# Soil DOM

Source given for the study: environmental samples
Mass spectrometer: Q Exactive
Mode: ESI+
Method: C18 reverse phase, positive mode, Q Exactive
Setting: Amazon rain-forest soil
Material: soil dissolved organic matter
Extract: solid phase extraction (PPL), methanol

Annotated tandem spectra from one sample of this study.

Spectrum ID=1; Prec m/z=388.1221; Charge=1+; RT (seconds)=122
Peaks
175.0745 21.2 C11H11O2+
261.0745 24.0 C14H13O5+
265.0699 19.3 C13H13O6+
279.0853 20.1 C14H15O6+
289.0692 24.1 C15H13O6+ (CH9NO4 lost)
289.1050 26.3
307.0796 45.2 C15H15O7+ (CH7NO3 lost)
307.1154 19.9
325.0894 38.7 C15H17O8+ (CH5NO2 lost)
335.0738 42.7 C16H15O8+ (2 H2O + NH3 lost)
335.1106 32.1
353.0849 100.0 C16H17O9+ (H2O + NH3 lost)
353.1227 39.3
371.0946 44.9 C16H19O10+ (NH3 lost)
ID: Likely formula C16H18O10 ([M+NH4]+, ion C16H22NO10+).

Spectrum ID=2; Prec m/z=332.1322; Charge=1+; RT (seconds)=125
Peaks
158.0808 17.7 C7H12NO3+
163.0749 19.8 C10H11O2+
177.0904 16.1 C11H13O2+
205.0853 17.8 C12H13O3+
233.0804 21.9 C13H13O4+ (CH9NO4 lost)
237.0744 18.6 C12H13O5+ (C2H9NO3 lost)
251.0909 35.4 C13H15O5+ (CH7NO3 lost)
269.1012 36.7 C13H17O6+ (CH5NO2 lost)
279.0850 36.8 C14H15O6+ (2 H2O + NH3 lost)
297.0585 20.3
297.0953 100.0 C14H17O7+ (H2O + NH3 lost)
297.1312 17.5
315.0689 21.2
315.1054 44.4 C14H19O8+ (NH3 lost)
ID: Likely formula C14H18O8 ([M+NH4]+, ion C14H22NO8+).

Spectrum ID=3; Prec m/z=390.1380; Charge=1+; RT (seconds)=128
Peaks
263.0902 28.3 C14H15O5+
281.1003 30.9 C14H17O6+
291.0853 32.0 C15H15O6+ (CH9NO4 lost)
309.0952 65.5 C15H17O7+ (CH7NO3 lost)
319.0797 20.4 C16H15O7+ (H9NO3 lost)
319.1150 22.9
327.0685 23.4 C14H15O9+ (C2H9NO lost)
327.1067 34.3 C15H19O8+ (CH5NO2 lost)
337.0903 61.6 C16H17O8+ (2 H2O + NH3 lost)
337.1276 27.4
355.0635 37.6
355.1008 100.0 C16H19O9+ (H2O + NH3 lost)
355.1386 23.2
373.1131 44.3
ID: Likely formula C16H20O10 ([M+NH4]+, ion C16H24NO10+).

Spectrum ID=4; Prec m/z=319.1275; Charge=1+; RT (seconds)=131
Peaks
98.0596 8.1 C5H8NO+
132.0806 2.1
136.0392 2.2
138.0543 2.4
144.0803 2.3
160.0750 6.7 C10H10NO+
241.0949 2.9
255.1115 2.5
272.0904 7.2 C15H14NO4+ (CH5NO lost)
284.0823 2.1
301.0836 3.3
301.1166 100.0 C16H17N2O4+ (H2O lost)
319.1280 98.7 C16H19N2O5+ (precursor)
ID: Likely formula C16H18N2O5 ([M+H]+, ion C16H19N2O5+).

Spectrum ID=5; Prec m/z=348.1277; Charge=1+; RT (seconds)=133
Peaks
167.0700 22.0 C9H11O3+
193.0855 25.5 C11H13O3+
207.0645 19.0 C11H11O4+
239.0905 25.8 C12H15O5+
249.0749 29.2 C13H13O5+ (CH9NO4 lost)
253.0698 22.8 C12H13O6+ (C2H9NO3 lost)
267.0852 49.2 C13H15O6+ (CH7NO3 lost)
277.1057 21.1
285.0958 32.4 C13H17O7+ (CH5NO2 lost)
295.0800 62.7 C14H15O7+ (2 H2O + NH3 lost)
295.1162 27.2
313.0901 100.0 C14H17O8+ (H2O + NH3 lost)
313.1273 20.3
331.0984 36.8
ID: Likely formula C14H18O9 ([M+NH4]+, ion C14H22NO9+).

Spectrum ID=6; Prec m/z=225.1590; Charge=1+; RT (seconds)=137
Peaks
95.0487 6.3 C6H7O+
96.0804 10.2 C6H10N+
113.1069 3.2
114.0910 100.0 C6H12NO+
131.1172 2.6
157.0966 4.8 C7H13N2O2+ (C5H8 lost)
207.1485 19.5 C12H19N2O+ (H2O lost)
208.1321 3.0
225.1590 56.8 C12H21N2O2+ (precursor)
ID: Ion formula C12H21N2O2+; adduct and structure open.

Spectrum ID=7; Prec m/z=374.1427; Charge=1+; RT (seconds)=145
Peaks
177.0904 20.2 C11H13O2+
247.0955 19.0 C14H15O4+
251.0905 20.6 C13H15O5+
275.0897 29.0 C15H15O5+ (CH9NO4 lost)
293.0638 25.4 C14H13O7+ (C2H11NO2 lost)
293.1004 46.8 C15H17O6+ (CH7NO3 lost)
303.0844 22.9 C16H15O6+ (H9NO3 lost)
311.1103 37.9 C15H19O7+ (CH5NO2 lost)
321.0953 67.0 C16H17O7+ (2 H2O + NH3 lost)
321.1314 20.3
339.0694 29.1
339.1062 100.0 C16H19O8+ (H2O + NH3 lost)
357.0786 28.0
357.1166 46.0 C16H21O9+ (NH3 lost)
ID: Likely formula C16H20O9 ([M+NH4]+, ion C16H24NO9+).

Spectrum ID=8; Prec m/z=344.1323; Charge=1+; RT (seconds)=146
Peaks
118.0857 24.1
175.0745 29.0 C11H11O2+
191.1051 20.0 C12H15O2+
201.0898 19.5 C13H13O2+
203.0688 24.8 C12H11O3+
221.0798 32.1 C12H13O4+
235.0962 26.8 C13H15O4+
249.0748 19.6 C13H13O5+ (C2H9NO3 lost)
263.0906 46.9 C14H15O5+ (CH7NO3 lost)
281.1006 46.5 C14H17O6+ (CH5NO2 lost)
291.0853 42.7 C15H15O6+ (2 H2O + NH3 lost)
309.0953 100.0 C15H17O7+ (H2O + NH3 lost)
309.1317 22.4
327.1056 76.8 C15H19O8+ (NH3 lost)
ID: Ion formula C15H22NO8+; adduct and structure open.

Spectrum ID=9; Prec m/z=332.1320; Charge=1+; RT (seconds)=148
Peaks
158.0807 70.6 C7H12NO3+
163.0747 22.7 C10H11O2+
191.0700 21.9 C11H11O3+
205.0851 18.3 C12H13O3+
209.0808 23.1 C11H13O4+
223.0958 19.2 C12H15O4+
233.0799 18.9 C13H13O4+ (CH9NO4 lost)
251.0902 37.5 C13H15O5+ (CH7NO3 lost)
269.1005 77.6 C13H17O6+ (CH5NO2 lost)
279.0846 40.8 C14H15O6+ (2 H2O + NH3 lost)
279.1204 23.6
297.0953 100.0 C14H17O7+ (H2O + NH3 lost)
297.1304 17.6
315.1052 37.6 C14H19O8+ (NH3 lost)
ID: Ion formula C14H22NO8+; adduct and structure open.

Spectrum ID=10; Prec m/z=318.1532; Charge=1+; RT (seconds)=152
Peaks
117.0177 28.5 C4H5O4+
121.1006 27.4 C9H13+
139.1111 69.6 C9H15O+
177.0906 15.6 C11H13O2+
219.0998 16.0 C13H15O3+ (CH9NO4 lost)
237.0747 13.6 C12H13O5+ (C2H11NO2 lost)
237.1108 18.2 C13H17O4+ (CH7NO3 lost)
247.0949 20.6 C14H15O4+ (H9NO3 lost)
255.0855 22.6 C12H15O6+ (C2H9NO lost)
265.0698 13.9
265.1056 48.0 C14H17O5+ (2 H2O + NH3 lost)
283.0799 38.4
283.1160 100.0 C14H19O6+ (H2O + NH3 lost)
301.0900 28.4
ID: Likely formula C14H20O7 ([M+NH4]+, ion C14H24NO7+).

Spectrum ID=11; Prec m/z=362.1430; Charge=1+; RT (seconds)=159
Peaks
193.0853 28.6 C11H13O3+
221.0795 22.5 C12H13O4+
235.0952 25.5 C13H15O4+
253.1055 23.7 C13H17O5+
263.0902 40.7 C14H15O5+ (CH9NO4 lost)
267.0855 26.0 C13H15O6+ (C2H9NO3 lost)
281.0999 63.6 C14H17O6+ (CH7NO3 lost)
291.0848 29.0 C15H15O6+ (H9NO3 lost)
299.0742 25.6 C13H15O8+ (C2H9NO lost)
299.1102 36.6 C14H19O7+ (CH5NO2 lost)
309.0951 93.5 C15H17O7+ (2 H2O + NH3 lost)
327.0689 42.5
327.1056 100.0 C15H19O8+ (H2O + NH3 lost)
345.1170 23.8 C15H21O9+ (NH3 lost)
ID: Likely formula C15H20O9 ([M+NH4]+, ion C15H24NO9+).

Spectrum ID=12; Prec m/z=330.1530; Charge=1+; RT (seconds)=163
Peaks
189.0901 58.2 C12H13O2+
207.1010 46.3 C12H15O3+
217.0851 34.9 C13H13O3+
221.0800 30.7 C12H13O4+
235.0953 85.8 C13H15O4+ (C2H9NO3 lost)
249.0751 36.5 C13H13O5+ (C2H11NO2 lost)
249.1113 48.9 C14H17O4+ (CH7NO3 lost)
267.0845 55.4 C13H15O6+ (C2H9NO lost)
277.0691 36.7
277.1053 59.8 C15H17O5+ (2 H2O + NH3 lost)
295.0795 92.5
295.1155 100.0 C15H19O6+ (H2O + NH3 lost)
313.0895 64.8
313.1262 66.3 C15H21O7+ (NH3 lost)
ID: Ion formula C15H24NO7+; adduct and structure open.

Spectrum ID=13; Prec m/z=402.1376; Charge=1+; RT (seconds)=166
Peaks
233.0805 26.8 C13H13O4+
275.0894 27.8 C15H15O5+
293.0998 33.6 C15H17O6+
303.1206 24.9
307.0793 25.3 C15H15O7+ (C2H9NO3 lost)
321.0948 54.7 C16H17O7+ (CH7NO3 lost)
321.1314 33.1
331.1159 25.7
339.1061 49.2 C16H19O8+ (CH5NO2 lost)
349.0898 62.9 C17H17O8+ (2 H2O + NH3 lost)
349.1275 35.2
367.1005 100.0 C17H19O9+ (H2O + NH3 lost)
367.1382 39.5
385.1095 32.6
ID: Likely formula C17H20O10 ([M+NH4]+, ion C17H24NO10+).

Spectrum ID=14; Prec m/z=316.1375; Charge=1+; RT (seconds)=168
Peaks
87.0437 16.5 C4H7O2+
151.0746 20.5 C9H11O2+
189.0905 13.6 C12H13O2+
191.1059 15.6 C12H15O2+
193.0854 23.8 C11H13O3+
207.1014 21.1 C12H15O3+
217.0846 13.6 C13H13O3+ (CH9NO4 lost)
235.0957 59.8 C13H15O4+ (CH7NO3 lost)
253.1057 70.0 C13H17O5+ (CH5NO2 lost)
263.0904 30.6 C14H15O5+ (2 H2O + NH3 lost)
263.1259 14.3
281.1005 100.0 C14H17O6+ (H2O + NH3 lost)
299.0738 18.9
299.1107 62.4 C14H19O7+ (NH3 lost)
ID: Ion formula C14H22NO7+; adduct and structure open.

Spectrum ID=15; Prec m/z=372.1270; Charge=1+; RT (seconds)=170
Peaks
231.1008 20.5 C14H15O3+
245.0796 19.1 C14H13O4+
263.0886 22.2
273.1104 23.8
291.0848 42.1 C15H15O6+ (CH7NO3 lost)
291.1209 38.1
301.1052 20.0
309.0954 41.6 C15H17O7+ (CH5NO2 lost)
319.0796 38.5 C16H15O7+ (2 H2O + NH3 lost)
319.1162 44.8
337.0901 100.0 C16H17O8+ (H2O + NH3 lost)
337.1270 60.2
355.0993 51.8 C16H19O9+ (NH3 lost)
355.1376 36.9
ID: Ion formula C16H22NO9+; adduct and structure open.

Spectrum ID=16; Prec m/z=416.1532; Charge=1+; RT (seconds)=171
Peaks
289.1036 32.9
307.1158 22.7 C16H19O6+
317.1004 50.3 C17H17O6+ (CH9NO4 lost)
321.0949 24.1 C16H17O7+ (C2H9NO3 lost)
335.0737 23.3 C16H15O8+ (C2H11NO2 lost)
335.1108 67.4 C17H19O7+ (CH7NO3 lost)
345.0957 26.0 C18H17O7+ (H9NO3 lost)
353.1229 35.0 C17H21O8+ (CH5NO2 lost)
363.1056 71.5 C18H19O8+ (2 H2O + NH3 lost)
363.1437 24.5
381.0714 38.6
381.1178 100.0 C18H21O9+ (H2O + NH3 lost)
399.1299 44.2
416.1498 25.4 C18H26NO10+ (precursor)
ID: Likely formula C18H22O10 ([M+NH4]+, ion C18H26NO10+).

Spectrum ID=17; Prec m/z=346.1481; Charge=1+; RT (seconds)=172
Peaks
177.0905 16.7 C11H13O2+
205.0849 22.0 C12H13O3+
223.0940 14.6
247.0951 22.7 C14H15O4+ (CH9NO4 lost)
251.0909 16.6 C13H15O5+ (C2H9NO3 lost)
265.1055 34.5 C14H17O5+ (CH7NO3 lost)
275.0894 15.6 C15H15O5+ (H9NO3 lost)
283.0796 19.8 C13H15O7+ (C2H9NO lost)
283.1164 19.8 C14H19O6+ (CH5NO2 lost)
293.1003 44.9 C15H17O6+ (2 H2O + NH3 lost)
311.0740 30.5
311.1105 100.0 C15H19O7+ (H2O + NH3 lost)
329.0848 14.7
329.1212 29.3 C15H21O8+ (NH3 lost)
ID: Likely formula C15H20O8 ([M+NH4]+, ion C15H24NO8+).

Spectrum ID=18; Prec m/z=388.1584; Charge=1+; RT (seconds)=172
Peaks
201.0899 21.1 C13H13O2+
247.0957 24.9 C14H15O4+
279.0841 21.6 C14H15O6+
289.1053 32.1 C16H17O5+ (CH9NO4 lost)
307.0793 27.9 C15H15O7+ (C2H11NO2 lost)
307.1157 59.7 C16H19O6+ (CH7NO3 lost)
325.0934 31.7
325.1216 28.3
335.0735 28.1
335.1109 68.2 C17H19O7+ (2 H2O + NH3 lost)
353.0842 58.3
353.1218 100.0 C17H21O8+ (H2O + NH3 lost)
371.0911 35.3
371.1366 27.2
ID: Likely formula C17H22O9 ([M+NH4]+, ion C17H26NO9+).

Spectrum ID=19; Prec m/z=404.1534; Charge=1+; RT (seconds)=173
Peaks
217.0857 27.0 C13H13O3+
263.0902 26.2 C14H15O5+
277.1056 25.2 C15H17O5+
291.0845 28.8 C15H15O6+
305.0999 38.6 C16H17O6+ (CH9NO4 lost)
309.0947 28.8 C15H17O7+ (C2H9NO3 lost)
323.1109 73.2 C16H19O7+ (CH7NO3 lost)
333.0956 26.0 C17H17O7+ (H9NO3 lost)
341.1223 34.3 C16H21O8+ (CH5NO2 lost)
351.1058 84.5 C17H19O8+ (2 H2O + NH3 lost)
351.1425 28.1
369.0778 41.7
369.1167 100.0 C17H21O9+ (H2O + NH3 lost)
387.1269 26.7 C17H23O10+ (NH3 lost)
ID: Likely formula C17H22O10 ([M+NH4]+, ion C17H26NO10+).

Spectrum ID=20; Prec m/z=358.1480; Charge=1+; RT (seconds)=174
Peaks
189.0899 26.3 C12H13O2+
217.0843 20.7 C13H13O3+
231.1011 22.1 C14H15O3+
235.0950 32.3 C13H15O4+
249.1111 22.0 C14H17O4+
259.0945 18.4 C15H15O4+ (CH9NO4 lost)
263.0902 29.2 C14H15O5+ (C2H9NO3 lost)
277.1055 41.2 C15H17O5+ (CH7NO3 lost)
295.1156 28.6 C15H19O6+ (CH5NO2 lost)
305.1005 48.8 C16H17O6+ (2 H2O + NH3 lost)
323.0745 25.5
323.1110 100.0 C16H19O7+ (H2O + NH3 lost)
341.0849 26.4
341.1217 66.0 C16H21O8+ (NH3 lost)
ID: Likely formula C16H20O8 ([M+NH4]+, ion C16H24NO8+).

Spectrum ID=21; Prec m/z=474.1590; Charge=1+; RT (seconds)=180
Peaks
130.1585 100.0 C8H20N+
153.0539 8.5 C8H9O3+
217.0849 6.5 C13H13O3+
231.0644 6.1 C13H11O4+
287.0900 6.2
347.1116 20.2 C18H19O7+
361.0911 8.4 C18H17O8+
375.1044 7.4 C19H19O8+ (CH9NO4 lost)
375.1453 6.7
393.1172 17.2 C19H21O9+ (CH7NO3 lost)
411.1275 8.6 C19H23O10+ (CH5NO2 lost)
421.1098 21.2 C20H21O10+ (2 H2O + NH3 lost)
421.1549 7.9
439.1216 27.9 C20H23O11+ (H2O + NH3 lost)
ID: Tentative composition C20H28NO12+.

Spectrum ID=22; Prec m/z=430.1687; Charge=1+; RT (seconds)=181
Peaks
130.1584 100.0
259.0948 15.1
271.0948 15.8 C16H15O4+
275.0902 15.3
303.1214 19.1 C17H19O5+
331.1166 29.6 C18H19O6+ (CH9NO4 lost)
349.0892 21.5 C17H17O8+ (C2H11NO2 lost)
349.1272 33.5 C18H21O7+ (CH7NO3 lost)
367.1004 17.9 C17H19O9+ (C2H9NO lost)
377.0838 17.2
377.1243 35.9
395.0880 40.1
395.1407 32.2
413.1055 18.8
ID: Ion formula C19H28NO10+; adduct and structure open.

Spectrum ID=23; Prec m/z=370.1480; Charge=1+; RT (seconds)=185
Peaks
243.1002 25.1 C15H15O3+
247.0952 24.1 C14H15O4+
261.1109 27.9 C15H17O4+
271.0956 30.6 C16H15O4+ (CH9NO4 lost)
275.0904 19.0 C15H15O5+ (C2H9NO3 lost)
289.1058 42.9 C16H17O5+ (CH7NO3 lost)
307.1156 44.7 C16H19O6+ (CH5NO2 lost)
317.1003 40.5 C17H17O6+ (2 H2O + NH3 lost)
317.1375 18.4
335.0741 26.8
335.1110 100.0 C17H19O7+ (H2O + NH3 lost)
353.0829 22.7
353.1218 78.6 C17H21O8+ (NH3 lost)
370.1517 30.0 C17H24NO8+ (precursor)
ID: Likely formula C17H20O8 ([M+NH4]+, ion C17H24NO8+).

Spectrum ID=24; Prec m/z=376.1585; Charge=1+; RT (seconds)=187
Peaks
189.0898 36.1 C12H13O2+
217.0852 32.2 C13H13O3+
263.0918 36.2
277.1054 34.6 C15H17O5+ (CH9NO4 lost)
281.1005 38.8 C14H17O6+ (C2H9NO3 lost)
295.0795 52.9 C14H15O7+ (C2H11NO2 lost)
295.1160 80.0 C15H19O6+ (CH7NO3 lost)
305.1001 37.8 C16H17O6+ (H9NO3 lost)
313.0887 31.4
313.1272 31.1 C15H21O7+ (CH5NO2 lost)
323.0743 36.7
323.1106 84.8 C16H19O7+ (2 H2O + NH3 lost)
341.0843 83.2
341.1217 100.0 C16H21O8+ (H2O + NH3 lost)
ID: Likely formula C16H22O9 ([M+NH4]+, ion C16H26NO9+).

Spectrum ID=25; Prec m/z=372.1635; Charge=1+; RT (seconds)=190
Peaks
235.0953 29.0 C13H15O4+
263.0900 45.2 C14H15O5+
273.1105 31.5 C16H17O4+ (CH9NO4 lost)
281.1003 24.8 C14H17O6+ (C3H9NO2 lost)
291.0848 37.1 C15H15O6+ (C2H11NO2 lost)
291.1210 43.0 C16H19O5+ (CH7NO3 lost)
309.0953 73.4 C15H17O7+ (C2H9NO lost)
309.1316 26.7 C16H21O6+ (CH5NO2 lost)
319.0791 38.8
319.1159 76.6 C17H19O6+ (2 H2O + NH3 lost)
337.0895 89.2
337.1267 100.0 C17H21O7+ (H2O + NH3 lost)
355.1003 71.8
355.1386 46.8 C17H23O8+ (NH3 lost)
ID: Likely formula C17H22O8 ([M+NH4]+, ion C17H26NO8+).

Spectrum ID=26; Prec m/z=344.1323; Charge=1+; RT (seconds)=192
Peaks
89.0594 55.1 C4H9O2+
133.0853 32.2 C6H13O3+
221.0803 28.7 C12H13O4+
235.0955 32.4 C13H15O4+
245.1170 22.9
263.0901 49.3 C14H15O5+ (CH7NO3 lost)
263.1270 24.5
281.1006 56.3 C14H17O6+ (CH5NO2 lost)
291.0847 35.6 C15H15O6+ (2 H2O + NH3 lost)
291.1212 38.2
309.0951 100.0 C15H17O7+ (H2O + NH3 lost)
309.1313 46.9
327.1058 74.9 C15H19O8+ (NH3 lost)
327.1418 24.5
ID: Likely formula C15H18O8 ([M+NH4]+, ion C15H22NO8+).

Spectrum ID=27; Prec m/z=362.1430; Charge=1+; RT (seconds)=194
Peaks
179.0696 32.3 C10H11O3+
193.0858 25.4 C11H13O3+
239.0899 25.8 C12H15O5+
249.0743 26.5 C13H13O5+
263.0904 23.5 C14H15O5+ (CH9NO4 lost)
267.0844 24.2 C13H15O6+ (C2H9NO3 lost)
281.1003 51.9 C14H17O6+ (CH7NO3 lost)
291.0846 25.7 C15H15O6+ (H9NO3 lost)
299.1101 41.5 C14H19O7+ (CH5NO2 lost)
309.0948 73.4 C15H17O7+ (2 H2O + NH3 lost)
309.1311 47.5
327.1055 100.0 C15H19O8+ (H2O + NH3 lost)
327.1423 27.1
345.1160 26.8 C15H21O9+ (NH3 lost)
ID: Likely formula C15H20O9 ([M+NH4]+, ion C15H24NO9+).

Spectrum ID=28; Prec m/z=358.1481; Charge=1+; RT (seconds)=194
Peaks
189.0899 16.7 C12H13O2+
217.0848 18.4 C13H13O3+
231.1006 18.5 C14H15O3+
235.0963 17.5 C13H15O4+
259.0954 25.7 C15H15O4+ (CH9NO4 lost)
263.0904 22.2 C14H15O5+ (C2H9NO3 lost)
277.1057 47.4 C15H17O5+ (CH7NO3 lost)
295.0796 15.7 C14H15O7+ (C2H9NO lost)
295.1157 41.6 C15H19O6+ (CH5NO2 lost)
305.1000 42.3 C16H17O6+ (2 H2O + NH3 lost)
323.0742 18.8
323.1110 100.0 C16H19O7+ (H2O + NH3 lost)
323.1472 18.1
341.1218 54.5 C16H21O8+ (NH3 lost)
ID: Likely formula C16H20O8 ([M+NH4]+, ion C16H24NO8+).

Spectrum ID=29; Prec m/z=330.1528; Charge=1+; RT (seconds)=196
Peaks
189.0902 23.1 C12H13O2+
203.1053 23.9 C13H15O2+
207.0647 18.4
207.1013 21.6 C12H15O3+
231.0997 22.1 C14H15O3+ (CH9NO4 lost)
235.0957 22.3 C13H15O4+ (C2H9NO3 lost)
249.1110 42.0 C14H17O4+ (CH7NO3 lost)
267.0862 26.1 C13H15O6+ (C2H9NO lost)
267.1206 27.9 C14H19O5+ (CH5NO2 lost)
277.1054 65.3 C15H17O5+ (2 H2O + NH3 lost)
295.0800 32.9
295.1158 100.0 C15H19O6+ (H2O + NH3 lost)
313.0895 32.0
313.1261 61.7 C15H21O7+ (NH3 lost)
ID: Likely formula C15H20O7 ([M+NH4]+, ion C15H24NO7+).

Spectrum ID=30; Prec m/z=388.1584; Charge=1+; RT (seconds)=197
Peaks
247.0953 26.8 C14H15O4+
261.1109 24.1 C15H17O4+
275.0898 22.3 C15H15O5+
279.0872 21.1
289.1055 37.5 C16H17O5+ (CH9NO4 lost)
293.1000 31.1 C15H17O6+ (C2H9NO3 lost)
307.1158 71.4 C16H19O6+ (CH7NO3 lost)
317.1006 30.5 C17H17O6+ (H9NO3 lost)
325.0897 24.1 C15H17O8+ (C2H9NO lost)
325.1263 43.5 C16H21O7+ (CH5NO2 lost)
335.1109 75.1 C17H19O7+ (2 H2O + NH3 lost)
353.0843 41.2
353.1218 100.0 C17H21O8+ (H2O + NH3 lost)
371.1348 36.4
ID: Likely formula C17H22O9 ([M+NH4]+, ion C17H26NO9+). Class: Prenol lipids.

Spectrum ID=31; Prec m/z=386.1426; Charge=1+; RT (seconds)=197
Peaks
231.1008 22.0 C14H15O3+
259.0957 20.9 C15H15O4+
277.1063 22.7 C15H17O5+
287.0899 23.2 C16H15O5+ (CH9NO4 lost)
291.0849 23.1 C15H15O6+ (C2H9NO3 lost)
305.1003 49.1 C16H17O6+ (CH7NO3 lost)
305.1367 18.4
315.1212 19.4
323.1117 48.1 C16H19O7+ (CH5NO2 lost)
333.0948 43.6 C17H17O7+ (2 H2O + NH3 lost)
333.1319 34.5
351.1062 100.0 C17H19O8+ (H2O + NH3 lost)
351.1435 31.7
369.1161 48.8 C17H21O9+ (NH3 lost)
ID: Likely formula C17H20O9 ([M+NH4]+, ion C17H24NO9+).

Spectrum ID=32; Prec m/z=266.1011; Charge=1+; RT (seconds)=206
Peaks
146.0955 3.2 C10H12N+
174.0906 6.0 C11H12NO+ (C2H4O4 lost)
175.0752 2.5
192.1011 4.8 C11H14NO2+ (C2H2O3 lost)
202.0852 13.6 C12H12NO2+ (CH2O2 + H2O lost)
220.0965 3.9 C12H14NO3+ (CH2O2 lost)
238.1065 76.3 C12H16NO4+ (CO lost)
248.0916 1.9
248.1262 3.2
248.1634 1.6
266.1012 100.0 C13H16NO5+ (precursor)
ID: Ion formula C13H16NO5+; adduct and structure open.

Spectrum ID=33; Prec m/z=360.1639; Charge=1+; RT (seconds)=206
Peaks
205.0850 24.2
233.1163 28.4 C14H17O3+
261.1106 34.6 C15H17O4+ (CH9NO4 lost)
279.0852 39.7 C14H15O6+ (C2H11NO2 lost)
279.1212 52.0 C15H19O5+ (CH7NO3 lost)
289.1057 26.6 C16H17O5+ (H9NO3 lost)
297.0951 43.6 C14H17O7+ (C2H9NO lost)
297.1311 25.1 C15H21O6+ (CH5NO2 lost)
307.0790 28.0
307.1156 68.8 C16H19O6+ (2 H2O + NH3 lost)
325.0898 67.8
325.1269 100.0 C16H21O7+ (H2O + NH3 lost)
343.1001 34.5
343.1374 34.0 C16H23O8+ (NH3 lost)
ID: Likely formula C16H22O8 ([M+NH4]+, ion C16H26NO8+).
